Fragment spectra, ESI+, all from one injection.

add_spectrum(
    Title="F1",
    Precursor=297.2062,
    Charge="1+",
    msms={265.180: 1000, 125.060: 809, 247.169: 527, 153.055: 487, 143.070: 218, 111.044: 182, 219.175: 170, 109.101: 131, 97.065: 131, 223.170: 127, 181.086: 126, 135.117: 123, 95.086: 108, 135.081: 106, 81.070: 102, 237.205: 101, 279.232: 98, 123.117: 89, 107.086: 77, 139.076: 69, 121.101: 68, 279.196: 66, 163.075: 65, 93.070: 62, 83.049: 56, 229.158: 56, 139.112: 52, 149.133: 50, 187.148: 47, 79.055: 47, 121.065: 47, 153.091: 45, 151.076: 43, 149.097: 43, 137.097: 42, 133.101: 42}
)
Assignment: Ion formula C17H29O4+; adduct and structure open. Retention 591 s.
Peak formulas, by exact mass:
- m/z 79.055 C6H7+
- m/z 81.070 C6H9+
- m/z 83.049 C5H7O+
- m/z 93.070 C7H9+
- m/z 95.086 C7H11+
- m/z 97.065 C6H9O+
- m/z 107.086 C8H11+
- m/z 109.101 C8H13+
- m/z 111.044 C6H7O2+
- m/z 121.065 C8H9O+
- m/z 123.117 C9H15+
- m/z 125.060 C7H9O2+
- m/z 133.101 C10H13+
- m/z 135.081 C9H11O+
- m/z 135.117 C10H15+
- m/z 137.097 C9H13O+
- m/z 139.076 C8H11O2+
- m/z 139.112 C9H15O+
- m/z 143.070 C7H11O3+
- m/z 149.097 C10H13O+
- m/z 149.133 C11H17+
- m/z 151.076 C9H11O2+
- m/z 153.055 C8H9O3+
- m/z 153.091 C9H13O2+
- m/z 163.075 C10H11O2+
- m/z 181.086 C10H13O3+
- m/z 187.148 C14H19+
- m/z 219.175 C15H23O+
- m/z 223.170 C14H23O2+
- m/z 229.158 C16H21O+
- m/z 247.169 C16H23O2+
- m/z 265.180 C16H25O3+
- m/z 279.196 C17H27O3+

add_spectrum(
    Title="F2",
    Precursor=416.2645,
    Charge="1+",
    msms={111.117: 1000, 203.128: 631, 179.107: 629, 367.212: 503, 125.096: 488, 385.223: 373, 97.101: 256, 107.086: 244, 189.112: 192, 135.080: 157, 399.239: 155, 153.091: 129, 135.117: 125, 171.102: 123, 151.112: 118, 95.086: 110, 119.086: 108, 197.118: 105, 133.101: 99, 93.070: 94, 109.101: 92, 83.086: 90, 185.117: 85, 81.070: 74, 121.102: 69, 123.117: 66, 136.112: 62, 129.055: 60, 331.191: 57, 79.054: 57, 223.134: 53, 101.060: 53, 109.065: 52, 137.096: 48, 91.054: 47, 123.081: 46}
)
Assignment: Likely formula C21H34O7 ([M+NH4]+, ion C21H38NO7+). Retention 587 s.
Peak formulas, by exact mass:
- m/z 79.054 C6H7+
- m/z 81.070 C6H9+
- m/z 83.086 C6H11+
- m/z 91.054 C7H7+
- m/z 93.070 C7H9+
- m/z 95.086 C7H11+
- m/z 97.101 C7H13+
- m/z 101.060 C5H9O2+
- m/z 107.086 C8H11+
- m/z 109.065 C7H9O+
- m/z 109.101 C8H13+
- m/z 111.117 C8H15+
- m/z 119.086 C9H11+
- m/z 123.081 C8H11O+
- m/z 123.117 C9H15+
- m/z 125.096 C8H13O+
- m/z 129.055 C6H9O3+
- m/z 133.101 C10H13+
- m/z 135.080 C9H11O+
- m/z 135.117 C10H15+
- m/z 137.096 C9H13O+
- m/z 151.112 C10H15O+
- m/z 153.091 C9H13O2+
- m/z 171.102 C9H15O3+
- m/z 179.107 C11H15O2+
- m/z 185.117 C10H17O3+
- m/z 189.112 C9H17O4+
- m/z 197.118 C11H17O3+
- m/z 203.128 C10H19O4+
- m/z 223.134 C13H19O3+
- m/z 331.191 C20H27O4+
- m/z 367.212 C20H31O6+
- m/z 385.223 C20H33O7+
- m/z 399.239 C21H35O7+

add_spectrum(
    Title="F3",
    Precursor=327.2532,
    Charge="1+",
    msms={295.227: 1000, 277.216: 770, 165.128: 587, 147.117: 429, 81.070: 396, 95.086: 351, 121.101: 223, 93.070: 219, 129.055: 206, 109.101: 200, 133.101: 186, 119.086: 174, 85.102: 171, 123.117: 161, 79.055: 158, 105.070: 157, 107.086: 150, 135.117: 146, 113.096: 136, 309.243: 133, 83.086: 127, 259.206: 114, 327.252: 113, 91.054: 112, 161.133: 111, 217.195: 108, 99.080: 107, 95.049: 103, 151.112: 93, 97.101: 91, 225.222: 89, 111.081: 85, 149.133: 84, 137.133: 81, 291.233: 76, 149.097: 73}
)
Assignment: Likely formula C19H34O4 ([M+H]+, ion C19H35O4+). Likely class: Fatty Acyls. Retention 596 s.
Peak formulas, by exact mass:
- m/z 79.055 C6H7+
- m/z 81.070 C6H9+
- m/z 83.086 C6H11+
- m/z 85.102 C6H13+
- m/z 91.054 C7H7+
- m/z 93.070 C7H9+
- m/z 95.049 C6H7O+
- m/z 95.086 C7H11+
- m/z 97.101 C7H13+
- m/z 99.080 C6H11O+
- m/z 105.070 C8H9+
- m/z 107.086 C8H11+
- m/z 109.101 C8H13+
- m/z 111.081 C7H11O+
- m/z 113.096 C7H13O+
- m/z 119.086 C9H11+
- m/z 123.117 C9H15+
- m/z 129.055 C6H9O3+
- m/z 133.101 C10H13+
- m/z 135.117 C10H15+
- m/z 137.133 C10H17+
- m/z 147.117 C11H15+
- m/z 149.097 C10H13O+
- m/z 149.133 C11H17+
- m/z 151.112 C10H15O+
- m/z 161.133 C12H17+
- m/z 165.128 C11H17O+
- m/z 217.195 C16H25+
- m/z 225.222 C15H29O+
- m/z 259.206 C18H27O+
- m/z 277.216 C18H29O2+
- m/z 291.233 C19H31O2+
- m/z 295.227 C18H31O3+
- m/z 309.243 C19H33O3+
- m/z 327.252 C19H35O4+ (precursor)
Ranked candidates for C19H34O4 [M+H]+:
- 22% methyl 9,12-dioxooctadecanoate, CCCCCCC(=O)CCC(=O)CCCCCCCC(=O)OC
- 3% methyl 8,11-dioxooctadecanoate, CCCCCCCC(=O)CCC(=O)CCCCCCC(=O)OC
- 75% something else

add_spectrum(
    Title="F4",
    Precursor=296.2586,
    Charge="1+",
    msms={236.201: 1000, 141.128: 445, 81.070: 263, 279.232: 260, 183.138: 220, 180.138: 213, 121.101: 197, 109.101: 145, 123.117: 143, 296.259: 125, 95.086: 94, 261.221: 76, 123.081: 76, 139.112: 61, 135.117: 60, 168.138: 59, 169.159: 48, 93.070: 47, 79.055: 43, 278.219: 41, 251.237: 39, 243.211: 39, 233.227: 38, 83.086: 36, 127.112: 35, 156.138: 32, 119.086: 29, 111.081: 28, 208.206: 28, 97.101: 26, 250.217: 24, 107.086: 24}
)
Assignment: Ion formula C18H34NO2+; adduct and structure open. Retention 587 s.
Peak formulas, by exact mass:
- m/z 79.055 C6H7+
- m/z 81.070 C6H9+
- m/z 93.070 C7H9+
- m/z 95.086 C7H11+
- m/z 109.101 C8H13+
- m/z 123.081 C8H11O+
- m/z 123.117 C9H15+
- m/z 135.117 C10H15+
- m/z 139.112 C9H15O+
- m/z 141.128 C9H17O+
- m/z 168.138 C10H18NO+
- m/z 169.159 C11H21O+
- m/z 180.138 C11H18NO+
- m/z 183.138 C11H19O2+
- m/z 236.201 C15H26NO+
- m/z 261.221 C18H29O+
- m/z 279.232 C18H31O2+
- m/z 296.259 C18H34NO2+ (precursor)

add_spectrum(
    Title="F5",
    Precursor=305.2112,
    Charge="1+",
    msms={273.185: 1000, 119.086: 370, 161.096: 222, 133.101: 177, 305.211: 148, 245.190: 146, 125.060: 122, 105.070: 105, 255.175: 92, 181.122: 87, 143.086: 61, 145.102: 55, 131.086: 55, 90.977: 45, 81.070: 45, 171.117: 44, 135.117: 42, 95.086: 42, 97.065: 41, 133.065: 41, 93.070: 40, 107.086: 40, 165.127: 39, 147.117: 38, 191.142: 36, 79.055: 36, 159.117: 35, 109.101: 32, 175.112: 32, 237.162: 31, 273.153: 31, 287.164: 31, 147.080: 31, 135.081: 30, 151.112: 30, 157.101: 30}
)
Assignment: Ion formula C19H29O3+; adduct and structure open. Retention 589 s.
Peak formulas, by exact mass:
- m/z 81.070 C6H9+
- m/z 93.070 C7H9+
- m/z 95.086 C7H11+
- m/z 97.065 C6H9O+
- m/z 105.070 C8H9+
- m/z 119.086 C9H11+
- m/z 125.060 C7H9O2+
- m/z 131.086 C10H11+
- m/z 133.065 C9H9O+
- m/z 133.101 C10H13+
- m/z 135.117 C10H15+
- m/z 143.086 C11H11+
- m/z 145.102 C11H13+
- m/z 161.096 C11H13O+
- m/z 171.117 C13H15+
- m/z 181.122 C11H17O2+
- m/z 245.190 C17H25O+
- m/z 255.175 C18H23O+
- m/z 273.185 C18H25O2+
- m/z 305.211 C19H29O3+ (precursor)

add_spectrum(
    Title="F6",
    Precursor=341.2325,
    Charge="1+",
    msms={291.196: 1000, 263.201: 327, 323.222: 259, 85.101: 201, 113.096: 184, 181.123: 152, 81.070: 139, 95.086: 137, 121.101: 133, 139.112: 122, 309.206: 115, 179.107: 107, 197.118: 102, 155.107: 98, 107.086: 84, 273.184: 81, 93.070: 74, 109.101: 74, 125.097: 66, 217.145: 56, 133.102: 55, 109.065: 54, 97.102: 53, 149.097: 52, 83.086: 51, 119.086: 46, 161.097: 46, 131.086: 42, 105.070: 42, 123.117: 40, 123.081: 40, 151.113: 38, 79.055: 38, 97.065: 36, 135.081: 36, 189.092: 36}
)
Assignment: Ion formula C19H33O5+; adduct and structure open. Retention 595 s.
Peak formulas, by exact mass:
- m/z 81.070 C6H9+
- m/z 83.086 C6H11+
- m/z 85.101 C6H13+
- m/z 93.070 C7H9+
- m/z 95.086 C7H11+
- m/z 97.102 C7H13+
- m/z 105.070 C8H9+
- m/z 107.086 C8H11+
- m/z 109.065 C7H9O+
- m/z 109.101 C8H13+
- m/z 113.096 C7H13O+
- m/z 119.086 C9H11+
- m/z 123.117 C9H15+
- m/z 125.097 C8H13O+
- m/z 131.086 C10H11+
- m/z 133.102 C10H13+
- m/z 139.112 C9H15O+
- m/z 149.097 C10H13O+
- m/z 155.107 C9H15O2+
- m/z 161.097 C11H13O+
- m/z 179.107 C11H15O2+
- m/z 181.123 C11H17O2+
- m/z 197.118 C11H17O3+
- m/z 217.145 C11H21O4+
- m/z 263.201 C17H27O2+
- m/z 273.184 C18H25O2+
- m/z 291.196 C18H27O3+
- m/z 309.206 C18H29O4+
- m/z 323.222 C19H31O4+

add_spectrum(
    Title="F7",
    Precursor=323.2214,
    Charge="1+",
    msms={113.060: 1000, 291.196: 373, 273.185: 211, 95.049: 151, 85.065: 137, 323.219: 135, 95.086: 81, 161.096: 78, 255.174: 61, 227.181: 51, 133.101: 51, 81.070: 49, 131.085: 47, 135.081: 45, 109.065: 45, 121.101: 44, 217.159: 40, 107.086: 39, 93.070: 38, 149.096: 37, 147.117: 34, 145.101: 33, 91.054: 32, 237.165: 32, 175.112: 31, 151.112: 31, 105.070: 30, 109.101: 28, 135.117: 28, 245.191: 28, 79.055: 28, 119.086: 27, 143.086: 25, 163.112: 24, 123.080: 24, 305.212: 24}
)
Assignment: Ion formula C19H31O4+; adduct and structure open. Retention 593 s.
Peak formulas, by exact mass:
- m/z 81.070 C6H9+
- m/z 85.065 C5H9O+
- m/z 95.049 C6H7O+
- m/z 95.086 C7H11+
- m/z 109.065 C7H9O+
- m/z 113.060 C6H9O2+
- m/z 131.085 C10H11+
- m/z 133.101 C10H13+
- m/z 135.081 C9H11O+
- m/z 161.096 C11H13O+
- m/z 217.159 C15H21O+
- m/z 227.181 C17H23+
- m/z 255.174 C18H23O+
- m/z 273.185 C18H25O2+
- m/z 291.196 C18H27O3+
- m/z 323.219 C19H31O4+ (precursor)

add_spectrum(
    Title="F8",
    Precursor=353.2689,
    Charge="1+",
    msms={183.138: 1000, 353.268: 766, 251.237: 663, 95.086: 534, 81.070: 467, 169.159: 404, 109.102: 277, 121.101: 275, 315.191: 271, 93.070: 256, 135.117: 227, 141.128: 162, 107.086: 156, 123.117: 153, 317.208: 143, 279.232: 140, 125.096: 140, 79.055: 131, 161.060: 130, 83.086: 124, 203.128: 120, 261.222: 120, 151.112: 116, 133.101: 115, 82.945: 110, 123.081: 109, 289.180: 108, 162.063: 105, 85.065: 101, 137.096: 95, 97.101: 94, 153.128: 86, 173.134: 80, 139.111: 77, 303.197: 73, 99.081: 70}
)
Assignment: Ion formula C21H37O4+; adduct and structure open. Retention 594 s.
Peak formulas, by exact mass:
- m/z 79.055 C6H7+
- m/z 81.070 C6H9+
- m/z 83.086 C6H11+
- m/z 85.065 C5H9O+
- m/z 93.070 C7H9+
- m/z 95.086 C7H11+
- m/z 97.101 C7H13+
- m/z 99.081 C6H11O+
- m/z 107.086 C8H11+
- m/z 109.102 C8H13+
- m/z 123.081 C8H11O+
- m/z 123.117 C9H15+
- m/z 125.096 C8H13O+
- m/z 133.101 C10H13+
- m/z 135.117 C10H15+
- m/z 137.096 C9H13O+
- m/z 139.111 C9H15O+
- m/z 141.128 C9H17O+
- m/z 151.112 C10H15O+
- m/z 153.128 C10H17O+
- m/z 161.060 C10H9O2+
- m/z 169.159 C11H21O+
- m/z 173.134 C13H17+
- m/z 183.138 C11H19O2+
- m/z 203.128 C10H19O4+
- m/z 251.237 C17H31O+
- m/z 261.222 C18H29O+
- m/z 279.232 C18H31O2+
- m/z 353.268 C21H37O4+ (precursor)

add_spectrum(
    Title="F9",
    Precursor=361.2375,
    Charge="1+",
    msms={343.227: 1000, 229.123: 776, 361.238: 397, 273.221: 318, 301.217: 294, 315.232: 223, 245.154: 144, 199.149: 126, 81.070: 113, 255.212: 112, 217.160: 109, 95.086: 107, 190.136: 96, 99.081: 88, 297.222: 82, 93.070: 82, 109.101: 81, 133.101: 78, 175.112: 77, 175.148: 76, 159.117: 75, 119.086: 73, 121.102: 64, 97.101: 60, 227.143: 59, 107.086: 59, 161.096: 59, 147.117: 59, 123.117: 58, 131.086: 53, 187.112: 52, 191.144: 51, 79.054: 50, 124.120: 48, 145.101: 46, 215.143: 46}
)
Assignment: Ion formula C22H33O4+; adduct and structure open. Retention 601 s.
Peak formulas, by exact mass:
- m/z 79.054 C6H7+
- m/z 81.070 C6H9+
- m/z 93.070 C7H9+
- m/z 95.086 C7H11+
- m/z 97.101 C7H13+
- m/z 99.081 C6H11O+
- m/z 107.086 C8H11+
- m/z 109.101 C8H13+
- m/z 119.086 C9H11+
- m/z 123.117 C9H15+
- m/z 131.086 C10H11+
- m/z 133.101 C10H13+
- m/z 145.101 C11H13+
- m/z 147.117 C11H15+
- m/z 159.117 C12H15+
- m/z 161.096 C11H13O+
- m/z 175.112 C12H15O+
- m/z 175.148 C13H19+
- m/z 187.112 C13H15O+
- m/z 191.144 C13H19O+
- m/z 199.149 C15H19+
- m/z 215.143 C15H19O+
- m/z 217.160 C15H21O+
- m/z 227.143 C16H19O+
- m/z 229.123 C15H17O2+
- m/z 245.154 C16H21O2+
- m/z 273.221 C19H29O+
- m/z 297.222 C21H29O+
- m/z 301.217 C20H29O2+
- m/z 315.232 C21H31O2+
- m/z 343.227 C22H31O3+
- m/z 361.238 C22H33O4+ (precursor)

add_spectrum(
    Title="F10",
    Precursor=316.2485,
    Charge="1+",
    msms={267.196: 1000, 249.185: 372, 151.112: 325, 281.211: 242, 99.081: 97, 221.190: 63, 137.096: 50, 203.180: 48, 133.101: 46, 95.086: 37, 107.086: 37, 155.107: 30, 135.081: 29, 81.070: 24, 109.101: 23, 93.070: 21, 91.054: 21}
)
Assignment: Ion formula C17H34NO4+; adduct and structure open. Retention 587 s.
Peak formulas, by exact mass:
- m/z 99.081 C6H11O+
- m/z 133.101 C10H13+
- m/z 137.096 C9H13O+
- m/z 151.112 C10H15O+
- m/z 203.180 C15H23+
- m/z 221.190 C15H25O+
- m/z 249.185 C16H25O2+
- m/z 267.196 C16H27O3+
- m/z 281.211 C17H29O3+

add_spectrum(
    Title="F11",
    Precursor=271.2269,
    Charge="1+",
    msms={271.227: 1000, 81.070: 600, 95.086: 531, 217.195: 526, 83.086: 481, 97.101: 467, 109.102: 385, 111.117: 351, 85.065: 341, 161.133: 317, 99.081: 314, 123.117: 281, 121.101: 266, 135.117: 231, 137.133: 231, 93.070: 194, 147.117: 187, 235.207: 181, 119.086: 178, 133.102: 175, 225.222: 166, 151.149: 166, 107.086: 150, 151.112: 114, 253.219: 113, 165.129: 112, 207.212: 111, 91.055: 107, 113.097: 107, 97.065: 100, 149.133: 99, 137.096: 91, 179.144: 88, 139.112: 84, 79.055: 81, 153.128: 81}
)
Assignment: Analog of 12-Hydroxy lauric acid (O=C(O)CCCCCCCCCCCO); mass difference +54.0470, +C4H6. So [M+H]+ of C16H30O3. Treat the relationship as a lead only. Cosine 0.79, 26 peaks. Retention 593 s.
Peak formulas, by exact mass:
- m/z 79.055 C6H7+
- m/z 81.070 C6H9+
- m/z 83.086 C6H11+
- m/z 85.065 C5H9O+
- m/z 93.070 C7H9+
- m/z 95.086 C7H11+
- m/z 97.065 C6H9O+
- m/z 97.101 C7H13+
- m/z 99.081 C6H11O+
- m/z 107.086 C8H11+
- m/z 109.102 C8H13+
- m/z 111.117 C8H15+
- m/z 113.097 C7H13O+
- m/z 123.117 C9H15+
- m/z 133.102 C10H13+
- m/z 135.117 C10H15+
- m/z 137.096 C9H13O+
- m/z 137.133 C10H17+
- m/z 139.112 C9H15O+
- m/z 147.117 C11H15+
- m/z 149.133 C11H17+
- m/z 151.149 C11H19+
- m/z 153.128 C10H17O+
- m/z 217.195 C16H25+
- m/z 271.227 C16H31O3+ (precursor)

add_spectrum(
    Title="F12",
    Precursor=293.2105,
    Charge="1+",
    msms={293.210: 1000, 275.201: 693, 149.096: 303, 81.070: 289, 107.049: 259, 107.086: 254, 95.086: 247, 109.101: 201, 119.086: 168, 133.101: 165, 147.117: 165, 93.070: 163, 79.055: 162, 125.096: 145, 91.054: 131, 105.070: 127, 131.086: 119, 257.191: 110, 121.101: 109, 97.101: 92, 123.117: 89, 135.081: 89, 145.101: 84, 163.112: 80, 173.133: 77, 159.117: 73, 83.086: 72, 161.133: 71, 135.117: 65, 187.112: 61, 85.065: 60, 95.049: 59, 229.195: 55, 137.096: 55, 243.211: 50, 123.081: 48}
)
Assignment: Lipid FA 18:2;O3 (C18H32O5, [M+H-2H2O]+), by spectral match. Retention 593 s.
Peak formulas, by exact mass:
- m/z 79.055 C6H7+
- m/z 81.070 C6H9+
- m/z 83.086 C6H11+
- m/z 91.054 C7H7+
- m/z 93.070 C7H9+
- m/z 95.049 C6H7O+
- m/z 95.086 C7H11+
- m/z 97.101 C7H13+
- m/z 105.070 C8H9+
- m/z 107.049 C7H7O+
- m/z 107.086 C8H11+
- m/z 109.101 C8H13+
- m/z 119.086 C9H11+
- m/z 123.081 C8H11O+
- m/z 123.117 C9H15+
- m/z 125.096 C8H13O+
- m/z 131.086 C10H11+
- m/z 133.101 C10H13+
- m/z 135.081 C9H11O+
- m/z 135.117 C10H15+
- m/z 137.096 C9H13O+
- m/z 145.101 C11H13+
- m/z 147.117 C11H15+
- m/z 149.096 C10H13O+
- m/z 159.117 C12H15+
- m/z 161.133 C12H17+
- m/z 163.112 C11H15O+
- m/z 173.133 C13H17+
- m/z 229.195 C17H25+
- m/z 257.191 C18H25O+
- m/z 275.201 C18H27O2+
- m/z 293.210 C18H29O3+ (precursor)

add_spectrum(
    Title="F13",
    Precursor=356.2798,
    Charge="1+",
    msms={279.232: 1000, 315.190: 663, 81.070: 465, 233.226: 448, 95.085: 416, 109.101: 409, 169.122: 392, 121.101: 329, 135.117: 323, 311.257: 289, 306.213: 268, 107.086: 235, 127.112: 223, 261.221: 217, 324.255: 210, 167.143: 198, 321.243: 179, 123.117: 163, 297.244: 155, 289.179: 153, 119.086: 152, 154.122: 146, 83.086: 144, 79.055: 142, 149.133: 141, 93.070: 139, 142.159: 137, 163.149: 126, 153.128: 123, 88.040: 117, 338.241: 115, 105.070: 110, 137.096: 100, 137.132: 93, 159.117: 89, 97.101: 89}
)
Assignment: Ion formula C20H38NO4+; adduct and structure open. Retention 593 s.
Peak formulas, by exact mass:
- m/z 79.055 C6H7+
- m/z 81.070 C6H9+
- m/z 83.086 C6H11+
- m/z 93.070 C7H9+
- m/z 95.085 C7H11+
- m/z 97.101 C7H13+
- m/z 105.070 C8H9+
- m/z 107.086 C8H11+
- m/z 109.101 C8H13+
- m/z 119.086 C9H11+
- m/z 123.117 C9H15+
- m/z 127.112 C8H15O+
- m/z 135.117 C10H15+
- m/z 137.096 C9H13O+
- m/z 137.132 C10H17+
- m/z 149.133 C11H17+
- m/z 153.128 C10H17O+
- m/z 154.122 C9H16NO+
- m/z 159.117 C12H15+
- m/z 163.149 C12H19+
- m/z 167.143 C11H19O+
- m/z 169.122 C10H17O2+
- m/z 233.226 C17H29+
- m/z 261.221 C18H29O+
- m/z 279.232 C18H31O2+
- m/z 297.244 C18H33O3+
- m/z 311.257 C19H35O3+
- m/z 321.243 C20H33O3+
- m/z 324.255 C19H34NO3+

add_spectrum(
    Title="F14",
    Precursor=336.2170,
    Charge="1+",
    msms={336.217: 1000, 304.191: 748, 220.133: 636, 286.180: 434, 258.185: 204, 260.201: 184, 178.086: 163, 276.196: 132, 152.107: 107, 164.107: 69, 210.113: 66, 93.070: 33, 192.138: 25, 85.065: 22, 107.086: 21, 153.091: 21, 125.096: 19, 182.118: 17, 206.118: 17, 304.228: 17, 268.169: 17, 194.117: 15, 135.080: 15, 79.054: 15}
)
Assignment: Ion formula C19H30NO4+; adduct and structure open. Retention 597 s.
Peak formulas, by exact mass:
- m/z 93.070 C7H9+
- m/z 152.107 C9H14NO+
- m/z 164.107 C10H14NO+
- m/z 178.086 C10H12NO2+
- m/z 210.113 C11H16NO3+
- m/z 220.133 C13H18NO2+
- m/z 258.185 C17H24NO+
- m/z 260.201 C17H26NO+
- m/z 276.196 C17H26NO2+
- m/z 286.180 C18H24NO2+
- m/z 304.191 C18H26NO3+
- m/z 336.217 C19H30NO4+ (precursor)

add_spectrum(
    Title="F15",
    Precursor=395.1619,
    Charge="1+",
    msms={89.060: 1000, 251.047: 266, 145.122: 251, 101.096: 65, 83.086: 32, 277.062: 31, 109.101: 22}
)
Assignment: Likely formula C20H27O6P ([M+H]+, ion C20H28O6P+). Retention 589 s.
Peak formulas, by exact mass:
- m/z 89.060 C4H9O2+
- m/z 101.096 C6H13O+
- m/z 145.122 C8H17O2+
- m/z 251.047 C12H12O4P+
Ranked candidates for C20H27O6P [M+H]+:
- 20% CCCCOCCOCCOP(=O)(Oc1ccccc1)Oc1ccccc1 (in silico)
- 80% something else

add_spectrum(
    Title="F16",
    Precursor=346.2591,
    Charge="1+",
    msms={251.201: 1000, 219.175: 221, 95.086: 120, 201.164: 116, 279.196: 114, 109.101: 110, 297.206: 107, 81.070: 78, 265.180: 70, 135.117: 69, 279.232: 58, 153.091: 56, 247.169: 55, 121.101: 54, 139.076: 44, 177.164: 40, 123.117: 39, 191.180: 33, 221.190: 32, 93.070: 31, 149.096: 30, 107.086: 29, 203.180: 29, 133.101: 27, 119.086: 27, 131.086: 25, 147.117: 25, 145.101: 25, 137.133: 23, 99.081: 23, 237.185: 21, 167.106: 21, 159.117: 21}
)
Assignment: Ion formula C18H36NO5+; adduct and structure open. Retention 591 s.
Peak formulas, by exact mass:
- m/z 81.070 C6H9+
- m/z 95.086 C7H11+
- m/z 109.101 C8H13+
- m/z 135.117 C10H15+
- m/z 139.076 C8H11O2+
- m/z 153.091 C9H13O2+
- m/z 201.164 C15H21+
- m/z 219.175 C15H23O+
- m/z 247.169 C16H23O2+
- m/z 251.201 C16H27O2+
- m/z 265.180 C16H25O3+
- m/z 279.196 C17H27O3+
- m/z 297.206 C17H29O4+

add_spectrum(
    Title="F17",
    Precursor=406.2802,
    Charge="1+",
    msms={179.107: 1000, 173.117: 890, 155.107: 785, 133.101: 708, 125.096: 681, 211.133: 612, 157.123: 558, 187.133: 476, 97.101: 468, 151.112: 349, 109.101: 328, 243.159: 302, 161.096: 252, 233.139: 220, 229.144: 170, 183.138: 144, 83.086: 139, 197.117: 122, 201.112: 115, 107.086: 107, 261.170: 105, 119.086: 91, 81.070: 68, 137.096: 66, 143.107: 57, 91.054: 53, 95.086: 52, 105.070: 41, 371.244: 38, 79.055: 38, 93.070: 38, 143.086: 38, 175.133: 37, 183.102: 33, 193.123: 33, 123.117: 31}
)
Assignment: Likely formula C20H36O7 ([M+NH4]+, ion C20H40NO7+). Retention 592 s.
Peak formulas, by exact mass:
- m/z 81.070 C6H9+
- m/z 83.086 C6H11+
- m/z 91.054 C7H7+
- m/z 95.086 C7H11+
- m/z 97.101 C7H13+
- m/z 105.070 C8H9+
- m/z 107.086 C8H11+
- m/z 109.101 C8H13+
- m/z 119.086 C9H11+
- m/z 125.096 C8H13O+
- m/z 133.101 C10H13+
- m/z 137.096 C9H13O+
- m/z 143.107 C8H15O2+
- m/z 151.112 C10H15O+
- m/z 155.107 C9H15O2+
- m/z 157.123 C9H17O2+
- m/z 161.096 C11H13O+
- m/z 173.117 C9H17O3+
- m/z 179.107 C11H15O2+
- m/z 183.138 C11H19O2+
- m/z 187.133 C10H19O3+
- m/z 197.117 C11H17O3+
- m/z 201.112 C10H17O4+
- m/z 211.133 C12H19O3+
- m/z 229.144 C12H21O4+
- m/z 233.139 C11H21O5+
- m/z 243.159 C13H23O4+
- m/z 261.170 C13H25O5+

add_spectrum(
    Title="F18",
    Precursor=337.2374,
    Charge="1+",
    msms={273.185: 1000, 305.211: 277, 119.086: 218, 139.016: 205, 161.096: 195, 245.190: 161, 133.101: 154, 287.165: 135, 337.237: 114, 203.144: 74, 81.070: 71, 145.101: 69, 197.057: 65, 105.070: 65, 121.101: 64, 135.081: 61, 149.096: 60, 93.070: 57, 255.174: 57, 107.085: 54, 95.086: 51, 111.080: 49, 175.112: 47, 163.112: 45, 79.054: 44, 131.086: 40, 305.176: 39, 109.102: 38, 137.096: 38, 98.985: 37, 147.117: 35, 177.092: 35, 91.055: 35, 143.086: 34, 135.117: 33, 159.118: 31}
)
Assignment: Likely formula C20H32O4 ([M+H]+, ion C20H33O4+). Retention 590 s.
Peak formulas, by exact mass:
- m/z 79.054 C6H7+
- m/z 81.070 C6H9+
- m/z 93.070 C7H9+
- m/z 95.086 C7H11+
- m/z 105.070 C8H9+
- m/z 107.085 C8H11+
- m/z 111.080 C7H11O+
- m/z 119.086 C9H11+
- m/z 131.086 C10H11+
- m/z 133.101 C10H13+
- m/z 135.081 C9H11O+
- m/z 145.101 C11H13+
- m/z 149.096 C10H13O+
- m/z 161.096 C11H13O+
- m/z 163.112 C11H15O+
- m/z 175.112 C12H15O+
- m/z 203.144 C14H19O+
- m/z 245.190 C17H25O+
- m/z 255.174 C18H23O+
- m/z 273.185 C18H25O2+
- m/z 305.211 C19H29O3+
- m/z 337.237 C20H33O4+ (precursor)

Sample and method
MS platform: Q Exactive
Preparation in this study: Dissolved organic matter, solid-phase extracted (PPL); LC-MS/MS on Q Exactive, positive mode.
Method: Q Exactive, positive mode, MS2
Material: dissolved organic matter
Title: DOM Interlab-LCMS Lab1
